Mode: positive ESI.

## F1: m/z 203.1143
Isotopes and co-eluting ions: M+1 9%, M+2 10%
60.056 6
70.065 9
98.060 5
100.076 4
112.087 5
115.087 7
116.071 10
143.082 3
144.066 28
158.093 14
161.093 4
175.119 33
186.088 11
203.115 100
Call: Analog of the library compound (CCC(=O)NC(CCCN=C(N)N)C(=O)O); mass difference -28.0313, -C2H4. Likely C7H14N4O3, observed as [M+H]+. The formula is firmer than the structure. RT 8.4 min. Energy setting: 30.
Fragment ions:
m/z 70.065 C4H8N+
m/z 98.060 C5H8NO+
m/z 100.076 C5H10NO+
m/z 112.087 C5H10N3+
m/z 115.087 C5H11N2O+
m/z 116.071 C5H10NO2+
m/z 143.082 C6H11N2O2+
m/z 144.066 C6H10NO3+
m/z 158.093 C6H12N3O2+
m/z 161.093 C6H13N2O3+
m/z 175.119 C6H15N4O2+
m/z 186.088 C7H12N3O3+
m/z 203.115 C7H15N4O3+ precursor

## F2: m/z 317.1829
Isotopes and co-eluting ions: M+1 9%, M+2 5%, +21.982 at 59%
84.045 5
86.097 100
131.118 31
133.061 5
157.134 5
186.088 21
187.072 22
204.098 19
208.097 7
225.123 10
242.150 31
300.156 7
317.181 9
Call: C13H25N4O5+; most likely C13H24N4O5 as [M+H]+. No structure assigned. Likely class: Polypeptides. RT 8.4 min. Energy setting: 30.
Fragment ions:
m/z 84.045 C4H6NO+
m/z 86.097 C5H12N+
m/z 131.118 C6H15N2O+
m/z 133.061 C4H9N2O3+
m/z 157.134 C8H17N2O+
m/z 186.088 C7H12N3O3+
m/z 187.072 C7H11N2O4+
m/z 204.098 C7H14N3O4+
m/z 208.097 C11H14NO3+
m/z 225.123 C11H17N2O3+
m/z 242.150 C11H20N3O3+
m/z 300.156 C13H22N3O5+
m/z 317.181 C13H25N4O5+ precursor

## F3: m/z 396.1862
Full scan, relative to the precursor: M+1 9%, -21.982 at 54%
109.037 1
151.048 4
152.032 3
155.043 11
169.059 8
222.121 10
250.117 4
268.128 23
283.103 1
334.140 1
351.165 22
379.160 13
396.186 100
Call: C15H27N5NaO6+; most likely C15H27N5O6 as [M+Na]+. No structure assigned. Likely class: Polypeptides. RT 8.5 min. Energy setting: 30.
Fragment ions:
m/z 109.037 C3H6N2NaO+
m/z 151.048 C5H8N2NaO2+
m/z 152.032 C5H7NNaO3+
m/z 155.043 C4H8N2NaO3+
m/z 169.059 C5H10N2NaO3+
m/z 250.117 C10H17N3NaO3+
m/z 268.128 C10H19N3NaO4+
m/z 283.103 C9H16N4NaO5+
m/z 351.165 C14H24N4NaO5+
m/z 379.160 C15H24N4NaO6+
m/z 396.186 C15H27N5NaO6+ precursor

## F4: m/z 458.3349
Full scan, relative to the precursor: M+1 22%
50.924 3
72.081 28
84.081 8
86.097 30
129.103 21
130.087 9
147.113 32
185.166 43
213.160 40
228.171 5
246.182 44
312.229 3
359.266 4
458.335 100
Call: C22H44N5O5+; most likely C22H43N5O5 as [M+H]+. No structure assigned. Likely class: Polypeptides. RT 8.5 min. Energy setting: 30.
Fragment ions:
m/z 72.081 C4H10N+
m/z 84.081 C5H10N+
m/z 86.097 C5H12N+
m/z 129.103 C6H13N2O+
m/z 130.087 C6H12NO2+
m/z 147.113 C6H15N2O2+
m/z 185.166 C10H21N2O+
m/z 213.160 C11H21N2O2+
m/z 228.171 C11H22N3O2+
m/z 246.182 C11H24N3O3+
m/z 312.229 C16H30N3O3+
m/z 359.266 C17H35N4O4+
m/z 458.335 C22H44N5O5+ precursor

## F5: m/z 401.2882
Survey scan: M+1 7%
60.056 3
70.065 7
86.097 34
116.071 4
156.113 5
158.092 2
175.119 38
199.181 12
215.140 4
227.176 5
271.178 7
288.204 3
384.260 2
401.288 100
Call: isoleucylleucylarginine, CCC(C)C(N)C(=O)NC(CC(C)C)C(=O)NC(CCCN=C(N)N)C(=O)O or a close isomer (C18H36N6O4, [M+H]+). Likely class: Polypeptides. RT 8.5 min. Energy setting: 30.
Chance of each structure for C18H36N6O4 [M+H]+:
30% leucylleucylarginine, CC(C)CC(N)C(=O)NC(CC(C)C)C(=O)NC(CCCN=C(N)N)C(=O)O
4% isoleucylleucylarginine, CCC(C)C(N)C(=O)NC(CC(C)C)C(=O)NC(CCCN=C(N)N)C(=O)O
3% leucylisoleucylarginine, CCC(C)C(NC(=O)C(N)CC(C)C)C(=O)NC(CCCN=C(N)N)C(=O)O
63% none of these
Fragment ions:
m/z 70.065 C4H8N+
m/z 86.097 C5H12N+
m/z 116.071 C5H10NO2+
m/z 156.113 C7H14N3O+
m/z 158.092 C6H12N3O2+
m/z 175.119 C6H15N4O2+
m/z 199.181 C11H23N2O+
m/z 215.140 C10H19N2O3+
m/z 227.176 C12H23N2O2+
m/z 271.178 C12H23N4O3+
m/z 288.204 C12H26N5O3+
m/z 384.260 C18H34N5O4+
m/z 401.288 C18H37N6O4+ precursor

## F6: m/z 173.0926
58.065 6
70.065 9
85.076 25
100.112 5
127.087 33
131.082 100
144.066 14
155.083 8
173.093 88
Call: C7H13N2O3+; most likely C7H12N2O3 as [M+H]+. No structure assigned. Likely class: Carboxylic acids and derivatives. RT 8.5 min. Energy setting: 30.
Fragment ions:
m/z 58.065 C3H8N+
m/z 70.065 C4H8N+
m/z 85.076 C4H9N2+
m/z 127.087 C6H11N2O+
m/z 131.082 C5H11N2O2+
m/z 144.066 C6H10NO3+
m/z 173.093 C7H13N2O3+ precursor

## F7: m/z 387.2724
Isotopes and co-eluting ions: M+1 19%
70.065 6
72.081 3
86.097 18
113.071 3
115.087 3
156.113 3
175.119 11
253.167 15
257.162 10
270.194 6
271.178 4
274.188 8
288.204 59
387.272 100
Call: C17H35N6O4+; most likely C17H34N6O4 as [M+H]+. No structure assigned. RT 8.5 min. Energy setting: 30.
Fragment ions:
m/z 70.065 C4H8N+
m/z 72.081 C4H10N+
m/z 86.097 C5H12N+
m/z 113.071 C5H9N2O+
m/z 115.087 C5H11N2O+
m/z 156.113 C7H14N3O+
m/z 175.119 C6H15N4O2+
m/z 253.167 C12H21N4O2+
m/z 257.162 C11H21N4O3+
m/z 270.194 C12H24N5O2+
m/z 271.178 C12H23N4O3+
m/z 274.188 C11H24N5O3+
m/z 288.204 C12H26N5O3+
m/z 387.272 C17H35N6O4+ precursor

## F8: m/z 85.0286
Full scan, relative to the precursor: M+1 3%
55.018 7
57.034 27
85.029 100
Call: Ion formula C4H5O2+; adduct and structure open. RT 8.5 min. Energy setting: 30.
Fragment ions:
m/z 55.018 C3H3O+
m/z 57.034 C3H5O+
m/z 85.029 C4H5O2+ precursor

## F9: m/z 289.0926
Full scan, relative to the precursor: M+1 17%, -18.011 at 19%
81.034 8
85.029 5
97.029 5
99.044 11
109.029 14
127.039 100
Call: Ion formula C12H17O8+; adduct and structure open. RT 8.5 min. Energy setting: 30.
Fragment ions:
m/z 81.034 C5H5O+
m/z 85.029 C4H5O2+
m/z 97.029 C5H5O2+
m/z 99.044 C5H7O2+
m/z 109.029 C6H5O2+
m/z 127.039 C6H7O3+

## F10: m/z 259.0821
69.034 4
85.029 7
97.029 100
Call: Ion formula C11H15O7+; adduct and structure open. RT 8.6 min. Energy setting: 30.
Fragment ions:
m/z 69.034 C4H5O+
m/z 85.029 C4H5O2+
m/z 97.029 C5H5O2+

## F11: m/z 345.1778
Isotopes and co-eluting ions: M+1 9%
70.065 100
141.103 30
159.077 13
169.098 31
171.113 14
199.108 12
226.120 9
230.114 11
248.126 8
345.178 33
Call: C14H25N4O6+; most likely C14H24N4O6 as [M+H]+. No structure assigned. RT 8.6 min. Energy setting: 30.
Chance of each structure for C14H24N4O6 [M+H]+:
17% CC(NC(=O)C1CCCN1)C(=O)NCC(=O)NC(C(=O)O)C(C)O (in silico)
83% none of these
Fragment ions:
m/z 70.065 C4H8N+
m/z 141.103 C7H13N2O+
m/z 159.077 C6H11N2O3+
m/z 169.098 C8H13N2O2+
m/z 171.113 C8H15N2O2+
m/z 199.108 C9H15N2O3+
m/z 226.120 C10H16N3O3+
m/z 230.114 C9H16N3O4+
m/z 345.178 C14H25N4O6+ precursor

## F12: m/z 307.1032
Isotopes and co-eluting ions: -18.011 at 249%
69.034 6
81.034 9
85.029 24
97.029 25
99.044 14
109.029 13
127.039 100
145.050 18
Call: Ion formula C12H19O9+; adduct and structure open. RT 8.6 min. Energy setting: 30.
Fragment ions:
m/z 69.034 C4H5O+
m/z 81.034 C5H5O+
m/z 85.029 C4H5O2+
m/z 97.029 C5H5O2+
m/z 99.044 C5H7O2+
m/z 109.029 C6H5O2+
m/z 127.039 C6H7O3+
m/z 145.050 C6H9O4+

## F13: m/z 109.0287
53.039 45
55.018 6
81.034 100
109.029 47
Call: Ion formula C6H5O2+; adduct and structure open. RT 8.6 min. Energy setting: 30.
Chance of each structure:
27% 1,4-benzoquinone, O=C1C=CC(=O)C=C1 as [M+H]+
10% 5-Hydroxymethyl-2-furancarboxaldehyde, O=Cc1ccc(CO)o1 as [M+H-H2O]+
6% 1,2-Benzoquinone, O=C1C=CC=CC1=O as [M+H]+
57% none of these
Fragment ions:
m/z 53.039 C4H5+
m/z 55.018 C3H3O+
m/z 81.034 C5H5O+
m/z 109.029 C6H5O2+ precursor

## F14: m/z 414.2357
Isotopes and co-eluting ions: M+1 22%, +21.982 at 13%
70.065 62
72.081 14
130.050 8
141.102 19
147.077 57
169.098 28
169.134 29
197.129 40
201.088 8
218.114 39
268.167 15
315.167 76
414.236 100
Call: C18H32N5O6+; most likely C18H31N5O6 as [M+H]+. No structure assigned. Likely class: Polypeptides. RT 8.6 min. Energy setting: 30.
Chance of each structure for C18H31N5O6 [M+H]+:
21% CC(NC(=O)C1CCCN1C(=O)C(N)C(C)C)C(=O)NC(CCC(N)=O)C(=O)O (in silico)
79% none of these
Fragment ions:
m/z 70.065 C4H8N+
m/z 72.081 C4H10N+
m/z 130.050 C5H8NO3+
m/z 141.102 C7H13N2O+
m/z 147.077 C5H11N2O3+
m/z 169.098 C8H13N2O2+
m/z 169.134 C9H17N2O+
m/z 197.129 C10H17N2O2+
m/z 201.088 C8H13N2O4+
m/z 218.114 C8H16N3O4+
m/z 268.167 C15H24O4+•
m/z 315.167 C13H23N4O5+
m/z 414.236 C18H32N5O6+ precursor

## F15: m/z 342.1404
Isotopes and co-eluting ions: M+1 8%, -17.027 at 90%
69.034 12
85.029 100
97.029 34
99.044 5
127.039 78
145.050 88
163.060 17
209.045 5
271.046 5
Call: C12H24NO10+; most likely C12H20O10 as [M+NH4]+. No structure assigned. RT 8.7 min. Energy setting: 30.
Chance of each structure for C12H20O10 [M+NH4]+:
11% bis-fructose 2',1:2,1'-dianhydride, OCC1OC2(COC3(CO2)OC(CO)C(O)C3O)C(O)C1O
10% OCC1OC(O)C(O)C(O)C1OC1OC2COC(C2O)C1O
10% OCC1OC2OCC3(OCC(O)C(O)C3O)OC2C(O)C1O
10% OCC1OC2OC3C(OC(CO)C(O)C3O)OC2C(O)C1O
9% OCC1OC2OCC3(OC(CO)C(O)C3O)OC2C(O)C1O
50% none of these
Fragment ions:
m/z 69.034 C4H5O+
m/z 85.029 C4H5O2+
m/z 97.029 C5H5O2+
m/z 99.044 C5H7O2+
m/z 127.039 C6H7O3+
m/z 145.050 C6H9O4+
m/z 163.060 C6H11O5+
m/z 209.045 C10H9O5+

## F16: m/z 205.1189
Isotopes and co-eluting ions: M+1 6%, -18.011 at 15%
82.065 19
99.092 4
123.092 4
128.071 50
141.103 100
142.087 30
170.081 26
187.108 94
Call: C8H17N2O4+; most likely C8H16N2O4 as [M+H]+. No structure assigned. RT 8.7 min. Energy setting: 30.
Chance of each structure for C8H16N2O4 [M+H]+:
33% N6-Acetyl-5S-hydroxy-lysine, CC(=O)NCC(O)CCC(N)C(=O)O
67% none of these
Fragment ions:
m/z 82.065 C5H8N+
m/z 99.092 C5H11N2+
m/z 123.092 C7H11N2+
m/z 128.071 C6H10NO2+
m/z 141.103 C7H13N2O+
m/z 142.087 C7H12NO2+
m/z 170.081 C8H12NO3+
m/z 187.108 C8H15N2O3+

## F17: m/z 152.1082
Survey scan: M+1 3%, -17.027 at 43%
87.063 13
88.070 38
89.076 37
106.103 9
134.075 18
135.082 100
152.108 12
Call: Unassigned. RT 8.7 min. Energy setting: 30.

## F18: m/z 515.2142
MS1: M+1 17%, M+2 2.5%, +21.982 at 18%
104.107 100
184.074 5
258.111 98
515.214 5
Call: Ion formula C16H41N2O12P2+; adduct and structure open. RT 8.7 min. Energy setting: 30.
Fragment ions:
m/z 104.107 C5H14NO+
m/z 184.074 C5H15NO4P+
m/z 258.111 C8H21NO6P+
m/z 515.214 C16H41N2O12P2+ precursor

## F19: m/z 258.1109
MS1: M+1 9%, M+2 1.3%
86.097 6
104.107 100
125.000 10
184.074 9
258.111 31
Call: C8H20NO6P, seen as [M+H]+. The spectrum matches Glycero-3-phosphocholine, C[N+](C)(C)CCOP(=O)([O-])OCC(O)CO (MSI level 2). RT 8.7 min. Energy setting: 30.
Fragment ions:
m/z 86.097 C5H12N+
m/z 104.107 C5H14NO+
m/z 125.000 C2H6O4P+
m/z 184.074 C5H15NO4P+
m/z 258.111 C8H21NO6P+ precursor

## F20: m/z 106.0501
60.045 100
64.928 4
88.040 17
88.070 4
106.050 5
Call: Ion formula C3H8NO3+; adduct and structure open. RT 8.8 min. Energy setting: 30.
Fragment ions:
m/z 60.045 C2H6NO+
m/z 88.040 C3H6NO2+
m/z 106.050 C3H8NO3+ precursor

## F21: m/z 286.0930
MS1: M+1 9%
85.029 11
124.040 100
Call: Ion formula C12H16NO7+; adduct and structure open. RT 8.9 min. Energy setting: 30.
Chance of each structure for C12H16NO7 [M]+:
42% N-Glucosylnicotinate, O=C(O)c1ccc[n+](C2OC(CO)C(O)C(O)C2O)c1
58% none of these
Fragment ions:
m/z 85.029 C4H5O2+
m/z 124.040 C6H6NO2+

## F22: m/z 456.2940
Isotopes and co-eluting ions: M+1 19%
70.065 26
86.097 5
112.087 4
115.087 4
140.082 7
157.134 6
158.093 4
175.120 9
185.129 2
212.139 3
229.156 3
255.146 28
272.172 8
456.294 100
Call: C20H38N7O5+; most likely C20H37N7O5 as [M+H]+. No structure assigned. Likely class: Polypeptides. RT 9.0 min. Energy setting: 30.
Fragment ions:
m/z 70.065 C4H8N+
m/z 86.097 C5H12N+
m/z 112.087 C5H10N3+
m/z 115.087 C5H11N2O+
m/z 140.082 C6H10N3O+
m/z 157.134 C8H17N2O+
m/z 158.093 C6H12N3O2+
m/z 175.120 C6H15N4O2+
m/z 185.129 C9H17N2O2+
m/z 212.139 C10H18N3O2+
m/z 229.156 C11H21N2O3+
m/z 255.146 C11H19N4O3+
m/z 272.172 C11H22N5O3+
m/z 456.294 C20H38N7O5+ precursor

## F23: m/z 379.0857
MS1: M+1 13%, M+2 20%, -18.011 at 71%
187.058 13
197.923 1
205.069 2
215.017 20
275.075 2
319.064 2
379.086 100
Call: C12H20NaO12+; most likely C12H20O12 as [M+Na]+. No structure assigned. RT 9.0 min. Energy setting: 30.
Chance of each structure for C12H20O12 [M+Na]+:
12% O=C(O)CC(O)(CC(=O)OCC(O)C(O)C(O)C(O)CO)C(=O)O
88% none of these
Fragment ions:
m/z 187.058 C6H12NaO5+
m/z 205.069 C6H14NaO6+
m/z 215.017 C6H8NaO7+
m/z 275.075 C9H16NaO8+
m/z 319.064 C10H16NaO10+
m/z 379.086 C12H20NaO12+ precursor

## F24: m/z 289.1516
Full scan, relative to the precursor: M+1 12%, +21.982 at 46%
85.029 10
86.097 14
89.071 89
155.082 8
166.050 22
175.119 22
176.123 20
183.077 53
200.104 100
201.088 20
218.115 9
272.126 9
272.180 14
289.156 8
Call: C11H21N4O5+; most likely C11H20N4O5 as [M+H]+. No structure assigned. RT 9.0 min. Energy setting: 30.
Chance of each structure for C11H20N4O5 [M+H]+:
49% Ala-Gln-Ala, CC(N)C(=O)NC(CCC(N)=O)C(=O)NC(C)C(=O)O
51% none of these
Fragment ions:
m/z 85.029 C4H5O2+
m/z 86.097 C5H12N+
m/z 89.071 C3H9N2O+
m/z 155.082 C7H11N2O2+
m/z 166.050 C8H8NO3+
m/z 175.119 C6H15N4O2+
m/z 183.077 C8H11N2O3+
m/z 200.104 C8H14N3O3+
m/z 201.088 C8H13N2O4+
m/z 218.115 C8H16N3O4+
m/z 272.126 C11H18N3O5+

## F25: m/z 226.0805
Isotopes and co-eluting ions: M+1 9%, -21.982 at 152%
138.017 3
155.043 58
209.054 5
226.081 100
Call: C7H13N3NaO4+; most likely C7H13N3O4 as [M+Na]+. No structure assigned. RT 9.0 min. Energy setting: 30.
Chance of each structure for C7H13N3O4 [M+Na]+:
26% ala-asn, CC(N)C(=O)NC(CC(N)=O)C(=O)O
7% Asn-Ala, CC(NC(=O)C(N)CC(N)=O)C(=O)O
67% none of these
Fragment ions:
m/z 138.017 C4H5NNaO3+
m/z 155.043 C4H8N2NaO3+
m/z 209.054 C7H10N2NaO4+
m/z 226.081 C7H13N3NaO4+ precursor

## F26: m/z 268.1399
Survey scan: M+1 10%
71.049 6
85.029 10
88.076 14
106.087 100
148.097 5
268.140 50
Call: Ion formula C10H22NO7+; adduct and structure open. RT 9.0 min. Energy setting: 30.
Fragment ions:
m/z 71.049 C4H7O+
m/z 85.029 C4H5O2+
m/z 88.076 C4H10NO+
m/z 106.087 C4H12NO2+
m/z 148.097 C6H14NO3+
m/z 268.140 C10H22NO7+ precursor

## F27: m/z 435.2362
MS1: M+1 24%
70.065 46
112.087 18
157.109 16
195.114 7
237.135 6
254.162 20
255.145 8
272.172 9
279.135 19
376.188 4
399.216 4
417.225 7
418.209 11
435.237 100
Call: C20H31N6O5+; most likely C20H30N6O5 as [M+H]+. No structure assigned. RT 9.0 min. Energy setting: 30.
Chance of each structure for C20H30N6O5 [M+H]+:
46% Arg-Pro-Tyr, NC(N)=NCCCC(N)C(=O)N1CCCC1C(=O)NC(Cc1ccc(O)cc1)C(=O)O
54% none of these
Fragment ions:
m/z 70.065 C4H8N+
m/z 112.087 C5H10N3+
m/z 157.109 C6H13N4O+
m/z 195.114 C10H15N2O2+
m/z 237.135 C11H17N4O2+
m/z 254.162 C11H20N5O2+
m/z 255.145 C11H19N4O3+
m/z 272.172 C11H22N5O3+
m/z 279.135 C14H19N2O4+
m/z 376.188 C19H26N3O5+
m/z 399.216 C20H27N6O3+
m/z 417.225 C20H29N6O4+
m/z 418.209 C20H28N5O5+
m/z 435.237 C20H31N6O5+ precursor

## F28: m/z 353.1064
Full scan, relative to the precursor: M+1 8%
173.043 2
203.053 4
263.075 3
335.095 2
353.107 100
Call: C11H22NaO11+; most likely C11H22O11 as [M+Na]+. No structure assigned. RT 9.0 min. Energy setting: 30.
Fragment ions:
m/z 173.043 C5H10NaO5+
m/z 203.053 C6H12NaO6+
m/z 263.075 C8H16NaO8+
m/z 335.095 C11H20NaO10+
m/z 353.107 C11H22NaO11+ precursor

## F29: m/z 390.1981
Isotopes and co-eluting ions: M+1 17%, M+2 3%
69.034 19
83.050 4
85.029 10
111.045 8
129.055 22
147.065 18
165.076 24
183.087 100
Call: C14H32NO11+; most likely C14H28O11 as [M+NH4]+. No structure assigned. RT 9.2 min. Energy setting: 30.
Fragment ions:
m/z 69.034 C4H5O+
m/z 83.050 C5H7O+
m/z 85.029 C4H5O2+
m/z 111.045 C6H7O2+
m/z 129.055 C6H9O3+
m/z 147.065 C6H11O4+
m/z 165.076 C6H13O5+
m/z 183.087 C6H15O6+

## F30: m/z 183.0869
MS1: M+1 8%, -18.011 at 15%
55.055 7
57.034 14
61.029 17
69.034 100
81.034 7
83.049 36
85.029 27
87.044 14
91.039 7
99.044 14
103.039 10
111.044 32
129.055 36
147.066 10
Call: C6H14O6, [M+H]+: Mannitol or an isomer (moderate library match). OCC(O)C(O)C(O)C(O)CO May be an in-source fragment of F29. RT 9.2 min. Energy setting: 30.
Fragment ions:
m/z 55.055 C4H7+
m/z 57.034 C3H5O+
m/z 61.029 C2H5O2+
m/z 69.034 C4H5O+
m/z 81.034 C5H5O+
m/z 83.049 C5H7O+
m/z 85.029 C4H5O2+
m/z 87.044 C4H7O2+
m/z 91.039 C3H7O3+
m/z 99.044 C5H7O2+
m/z 103.039 C4H7O3+
m/z 111.044 C6H7O2+
m/z 129.055 C6H9O3+
m/z 147.066 C6H11O4+

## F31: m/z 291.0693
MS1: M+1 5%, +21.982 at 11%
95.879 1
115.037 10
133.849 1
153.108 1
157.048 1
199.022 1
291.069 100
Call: C9H16NaO9+; most likely C9H16O9 as [M+Na]+. No structure assigned. RT 9.2 min. Energy setting: 30.
Chance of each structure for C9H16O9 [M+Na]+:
9% O=C(O)C1OC(OCC(O)CO)C(O)C(O)C1O (in silico)
8% O=C(O)C1OC(OC(CO)CO)C(O)C(O)C1O (in silico)
83% none of these
Fragment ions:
m/z 115.037 C3H8NaO3+
m/z 157.048 C5H10NaO4+
m/z 199.022 C6H8NaO6+
m/z 291.069 C9H16NaO9+ precursor

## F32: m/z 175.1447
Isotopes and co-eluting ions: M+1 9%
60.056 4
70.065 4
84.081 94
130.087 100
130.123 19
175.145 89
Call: C8H19N2O2+; most likely C8H18N2O2 as [M+H]+. No structure assigned. RT 9.3 min. Energy setting: 30.
Chance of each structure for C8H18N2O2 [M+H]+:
38% N6,N6-Dimethyllysine, CN(C)CCCCC(N)C(=O)O
5% 2-amino-6-(ethylamino)hexanoic acid, CCNCCCCC(N)C(=O)O
57% none of these
Fragment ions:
m/z 70.065 C4H8N+
m/z 84.081 C5H10N+
m/z 130.087 C6H12NO2+
m/z 130.123 C7H16NO+
m/z 175.145 C8H19N2O2+ precursor

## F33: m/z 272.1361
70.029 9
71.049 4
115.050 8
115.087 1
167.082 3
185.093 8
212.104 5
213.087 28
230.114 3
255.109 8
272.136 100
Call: C10H18N5O4+; most likely C10H17N5O4 as [M+H]+. No structure assigned. Likely class: Carboxylic acids and derivatives. RT 9.3 min. Energy setting: 30.
Fragment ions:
m/z 70.029 C3H4NO+
m/z 71.049 C4H7O+
m/z 115.050 C4H7N2O2+
m/z 115.087 C5H11N2O+
m/z 167.082 C8H11N2O2+
m/z 185.093 C8H13N2O3+
m/z 212.104 C9H14N3O3+
m/z 213.087 C9H13N2O4+
m/z 230.114 C9H16N3O4+
m/z 255.109 C10H15N4O4+
m/z 272.136 C10H18N5O4+ precursor

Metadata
Organism or sample type: Homo sapiens
Mass spectrometer: Thermo Q Exactive Plus Orbitrap
Study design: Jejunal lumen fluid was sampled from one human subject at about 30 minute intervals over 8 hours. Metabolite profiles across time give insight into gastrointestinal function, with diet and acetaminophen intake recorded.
Material: jejunum lumen supernatant
Time: time point 5
Method: HILIC, positive mode
Sample: factor: Time point 5
Data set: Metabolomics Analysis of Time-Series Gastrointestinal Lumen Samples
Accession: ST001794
